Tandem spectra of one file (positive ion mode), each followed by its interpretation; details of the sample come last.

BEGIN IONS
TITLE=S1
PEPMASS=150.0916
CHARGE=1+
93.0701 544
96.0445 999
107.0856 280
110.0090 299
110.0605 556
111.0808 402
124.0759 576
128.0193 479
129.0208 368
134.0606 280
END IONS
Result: The ion is C9H12NO+. (p = 0.93). Observed at 2.7 min.
Assigned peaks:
- 134.0606 C8H8NO+
- 124.0759 C7H10NO+
- 111.0808 C7H11O+
- 110.0605 C6H8NO+
- 107.0856 C8H11+
- 96.0445 C5H6NO+
- 93.0701 C7H9+

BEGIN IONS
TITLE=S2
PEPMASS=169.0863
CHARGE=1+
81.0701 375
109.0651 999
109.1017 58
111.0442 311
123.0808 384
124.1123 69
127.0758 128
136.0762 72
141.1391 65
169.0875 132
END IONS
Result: The ion is C9H13O3+. (p = 1.00). Observed at 2.8 min.
Assigned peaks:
- 169.0875 C9H13O3+ (precursor)
- 127.0758 C7H11O2+
- 123.0808 C8H11O+
- 111.0442 C6H7O2+
- 109.0651 C7H9O+
- 81.0701 C6H9+

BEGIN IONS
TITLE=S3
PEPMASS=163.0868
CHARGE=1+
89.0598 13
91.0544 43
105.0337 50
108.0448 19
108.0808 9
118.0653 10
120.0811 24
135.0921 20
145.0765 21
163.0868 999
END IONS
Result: Ion C9H11N2O+, likely [M+H]+ of C9H10N2O; structure open. (p = 0.72). Observed at 2.8 min.
Assigned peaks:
- 163.0868 C9H11N2O+ (precursor)
- 145.0765 C9H9N2+
- 135.0921 C8H11N2+
- 120.0811 C8H10N+
- 118.0653 C8H8N+
- 108.0808 C7H10N+
- 108.0448 C6H6NO+
- 105.0337 C7H5O+
- 91.0544 C7H7+

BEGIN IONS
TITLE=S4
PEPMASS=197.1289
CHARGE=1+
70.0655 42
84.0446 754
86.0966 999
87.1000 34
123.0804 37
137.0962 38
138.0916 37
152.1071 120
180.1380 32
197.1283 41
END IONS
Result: The ion is C10H17N2O2+. (p = 0.93). Observed at 2.8 min.
Possible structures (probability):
- N-(2-hydroxy-3-methylbutyl)-5-oxopyrrolidine-2-carboxamide, CC(C)C(O)CNC(=O)C1CCC(=O)N1 as [M+H-H2O]+, p=6%
- Fasoracetam, O=C1CCC(C(=O)N2CCCCC2)N1 as [M+H]+, p=6%
- N-(3-hydroxypentyl)-5-oxopyrrolidine-2-carboxamide, CCC(O)CCNC(=O)C1CCC(=O)N1 as [M+H-H2O]+, p=3%
- something else, p=85%
Assigned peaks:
- 197.1283 C10H17N2O2+ (precursor)
- 152.1071 C9H14NO+
- 86.0966 C5H12N+
- 84.0446 C4H6NO+
- 70.0655 C4H8N+

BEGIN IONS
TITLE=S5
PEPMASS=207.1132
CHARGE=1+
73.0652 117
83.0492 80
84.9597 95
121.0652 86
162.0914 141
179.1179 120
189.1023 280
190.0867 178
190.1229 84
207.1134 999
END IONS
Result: The ion is C11H15N2O2+. (p = 0.97). Observed at 2.8 min.
Assigned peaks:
- 207.1134 C11H15N2O2+ (precursor)
- 190.0867 C11H12NO2+
- 189.1023 C11H13N2O+
- 179.1179 C10H15N2O+
- 162.0914 C10H12NO+
- 121.0652 C8H9O+
- 83.0492 C5H7O+
- 73.0652 C4H9O+

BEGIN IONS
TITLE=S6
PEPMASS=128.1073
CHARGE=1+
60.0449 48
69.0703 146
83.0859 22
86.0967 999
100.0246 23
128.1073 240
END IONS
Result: The ion is C7H14NO+. (p = 0.99). Observed at 2.8 min.
Possible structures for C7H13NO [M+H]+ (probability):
- N-pent-4-enylacetamide, C=CCCCNC(C)=O, p=30%
- N-[(E)-pent-2-en-2-yl]acetamide, CCC=C(C)NC(C)=O, p=3%
- something else, p=67%
Assigned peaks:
- 128.1073 C7H14NO+ (precursor)
- 86.0967 C5H12N+
- 69.0703 C5H9+
- 60.0449 C2H6NO+

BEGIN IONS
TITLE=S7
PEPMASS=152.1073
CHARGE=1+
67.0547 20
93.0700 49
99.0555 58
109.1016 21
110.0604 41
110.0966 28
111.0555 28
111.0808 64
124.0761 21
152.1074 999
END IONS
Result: The ion is C9H14NO+. (p = 0.93). Observed at 2.8 min.
Assigned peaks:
- 152.1074 C9H14NO+ (precursor)
- 124.0761 C7H10NO+
- 111.0808 C7H11O+
- 110.0966 C7H12N+
- 110.0604 C6H8NO+
- 109.1016 C8H13+
- 93.0700 C7H9+
- 67.0547 C5H7+

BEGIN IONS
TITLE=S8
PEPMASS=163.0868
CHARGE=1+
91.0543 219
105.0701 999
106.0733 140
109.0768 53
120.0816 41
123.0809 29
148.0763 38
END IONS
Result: The ion is C9H11N2O+. (p = 0.99). Observed at 2.8 min.
Assigned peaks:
- 120.0816 C8H10N+
- 109.0768 C6H9N2+
- 105.0701 C8H9+
- 91.0543 C7H7+

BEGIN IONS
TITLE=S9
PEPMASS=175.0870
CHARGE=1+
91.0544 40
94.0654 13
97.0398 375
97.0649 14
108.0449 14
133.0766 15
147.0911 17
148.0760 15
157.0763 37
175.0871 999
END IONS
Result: The ion is C10H11N2O+. (p = 1.00). Observed at 2.8 min.
Assigned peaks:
- 175.0871 C10H11N2O+ (precursor)
- 157.0763 C10H9N2+
- 148.0760 C9H10NO+
- 147.0911 C9H11N2+
- 97.0398 C4H5N2O+
- 91.0544 C7H7+

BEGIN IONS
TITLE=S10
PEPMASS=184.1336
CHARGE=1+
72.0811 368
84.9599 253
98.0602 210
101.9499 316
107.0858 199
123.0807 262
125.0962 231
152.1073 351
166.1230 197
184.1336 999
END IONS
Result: The ion is C10H18NO2+. (p = 1.00). Observed at 2.8 min.
Assigned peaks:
- 184.1336 C10H18NO2+ (precursor)
- 166.1230 C10H16NO+
- 152.1073 C9H14NO+
- 125.0962 C8H13O+
- 123.0807 C8H11O+
- 107.0858 C8H11+
- 98.0602 C5H8NO+
- 72.0811 C4H10N+

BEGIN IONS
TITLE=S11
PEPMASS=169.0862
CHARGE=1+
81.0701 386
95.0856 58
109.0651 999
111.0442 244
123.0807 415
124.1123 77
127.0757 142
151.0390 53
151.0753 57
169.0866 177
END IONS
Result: The ion is C9H13O3+. (p = 1.00). Observed at 2.9 min.
Assigned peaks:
- 169.0866 C9H13O3+ (precursor)
- 151.0753 C9H11O2+
- 127.0757 C7H11O2+
- 123.0807 C8H11O+
- 111.0442 C6H7O2+
- 109.0651 C7H9O+
- 95.0856 C7H11+
- 81.0701 C6H9+

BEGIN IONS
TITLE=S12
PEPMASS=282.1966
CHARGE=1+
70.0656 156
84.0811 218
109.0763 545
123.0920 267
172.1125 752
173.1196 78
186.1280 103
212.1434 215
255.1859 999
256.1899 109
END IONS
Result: The ion is C18H24N3+. (p = 0.96). Observed at 2.9 min.
Assigned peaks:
- 255.1859 C17H23N2+
- 212.1434 C15H18N+
- 186.1280 C13H16N+
- 172.1125 C12H14N+
- 123.0920 C7H11N2+
- 109.0763 C6H9N2+
- 84.0811 C5H10N+
- 70.0656 C4H8N+

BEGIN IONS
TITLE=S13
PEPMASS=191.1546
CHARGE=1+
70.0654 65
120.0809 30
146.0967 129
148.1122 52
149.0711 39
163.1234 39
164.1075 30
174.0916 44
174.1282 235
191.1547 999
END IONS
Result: The ion is C12H19N2+. (p = 0.97). Observed at 2.9 min.
Assigned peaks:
- 191.1547 C12H19N2+ (precursor)
- 174.1282 C12H16N+
- 163.1234 C10H15N2+
- 148.1122 C10H14N+
- 146.0967 C10H12N+
- 120.0809 C8H10N+
- 70.0654 C4H8N+

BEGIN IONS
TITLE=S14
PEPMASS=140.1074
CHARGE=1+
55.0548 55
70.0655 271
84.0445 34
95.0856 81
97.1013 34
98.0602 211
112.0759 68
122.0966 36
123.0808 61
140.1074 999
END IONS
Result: The ion is C8H14NO+. (p = 1.00). Observed at 2.9 min.
Assigned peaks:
- 140.1074 C8H14NO+ (precursor)
- 123.0808 C8H11O+
- 122.0966 C8H12N+
- 112.0759 C6H10NO+
- 98.0602 C5H8NO+
- 97.1013 C7H13+
- 95.0856 C7H11+
- 84.0445 C4H6NO+
- 70.0655 C4H8N+
- 55.0548 C4H7+

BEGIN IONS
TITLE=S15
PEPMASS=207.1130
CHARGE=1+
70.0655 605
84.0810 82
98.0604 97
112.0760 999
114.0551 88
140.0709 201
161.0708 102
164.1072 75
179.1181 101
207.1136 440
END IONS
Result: Ion C11H15N2O2+, likely [M+H]+ of C11H14N2O2; structure open. (p = 0.96). Observed at 2.9 min.
Assigned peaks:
- 207.1136 C11H15N2O2+ (precursor)
- 179.1181 C10H15N2O+
- 164.1072 C10H14NO+
- 161.0708 C9H9N2O+
- 140.0709 C7H10NO2+
- 114.0551 C5H8NO2+
- 112.0760 C6H10NO+
- 98.0604 C5H8NO+
- 84.0810 C5H10N+
- 70.0655 C4H8N+

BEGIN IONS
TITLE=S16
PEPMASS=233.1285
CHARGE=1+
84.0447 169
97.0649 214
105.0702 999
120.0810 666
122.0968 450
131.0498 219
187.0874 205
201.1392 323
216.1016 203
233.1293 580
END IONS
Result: Ion C13H17N2O2+, likely [M+H]+ of C13H16N2O2; structure open. (p = 0.85). Observed at 2.9 min.
Assigned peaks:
- 233.1293 C13H17N2O2+ (precursor)
- 216.1016 C13H14NO2+
- 187.0874 C11H11N2O+
- 131.0498 C9H7O+
- 122.0968 C8H12N+
- 120.0810 C8H10N+
- 105.0702 C8H9+
- 97.0649 C6H9O+
- 84.0447 C4H6NO+

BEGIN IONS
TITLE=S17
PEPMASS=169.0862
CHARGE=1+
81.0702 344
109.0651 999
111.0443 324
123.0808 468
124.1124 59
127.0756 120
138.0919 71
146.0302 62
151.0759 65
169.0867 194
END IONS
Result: The ion is C9H13O3+. (p = 1.00). Observed at 2.9 min.
Assigned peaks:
- 169.0867 C9H13O3+ (precursor)
- 151.0759 C9H11O2+
- 127.0756 C7H11O2+
- 123.0808 C8H11O+
- 111.0443 C6H7O2+
- 109.0651 C7H9O+
- 81.0702 C6H9+

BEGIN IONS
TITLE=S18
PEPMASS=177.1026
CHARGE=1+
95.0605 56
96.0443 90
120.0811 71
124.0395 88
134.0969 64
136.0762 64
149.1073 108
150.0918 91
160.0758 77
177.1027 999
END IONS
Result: The ion is C10H13N2O+. (p = 0.96). Observed at 2.9 min.
Assigned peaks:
- 177.1027 C10H13N2O+ (precursor)
- 160.0758 C10H10NO+
- 150.0918 C9H12NO+
- 149.1073 C9H13N2+
- 136.0762 C8H10NO+
- 134.0969 C9H12N+
- 120.0811 C8H10N+
- 96.0443 C5H6NO+
- 95.0605 C5H7N2+

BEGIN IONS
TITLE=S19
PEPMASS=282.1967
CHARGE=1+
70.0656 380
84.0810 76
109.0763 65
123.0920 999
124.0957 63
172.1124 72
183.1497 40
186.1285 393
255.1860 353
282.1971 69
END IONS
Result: The ion is C18H24N3+. (p = 0.96). Observed at 3.0 min.
Assigned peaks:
- 282.1971 C18H24N3+ (precursor)
- 255.1860 C17H23N2+
- 186.1285 C13H16N+
- 172.1124 C12H14N+
- 123.0920 C7H11N2+
- 109.0763 C6H9N2+
- 84.0810 C5H10N+
- 70.0656 C4H8N+

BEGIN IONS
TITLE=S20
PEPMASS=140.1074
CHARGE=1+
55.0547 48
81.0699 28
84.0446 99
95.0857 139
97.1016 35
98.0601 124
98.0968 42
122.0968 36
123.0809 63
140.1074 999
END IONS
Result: The ion is C8H14NO+. (p = 0.98). Observed at 3.0 min.
Assigned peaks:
- 140.1074 C8H14NO+ (precursor)
- 123.0809 C8H11O+
- 122.0968 C8H12N+
- 98.0968 C6H12N+
- 98.0601 C5H8NO+
- 97.1016 C7H13+
- 95.0857 C7H11+
- 84.0446 C4H6NO+
- 81.0699 C6H9+
- 55.0547 C4H7+

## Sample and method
Organism or sample type: Homo sapiens
Acquired on: Q Exactive
Study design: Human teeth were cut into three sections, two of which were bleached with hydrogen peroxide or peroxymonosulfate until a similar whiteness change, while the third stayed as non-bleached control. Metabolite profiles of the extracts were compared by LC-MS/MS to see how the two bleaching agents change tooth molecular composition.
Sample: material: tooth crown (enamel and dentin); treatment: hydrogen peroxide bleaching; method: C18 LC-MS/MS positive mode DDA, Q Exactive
Dataset: phase 3 300 human teeth samples
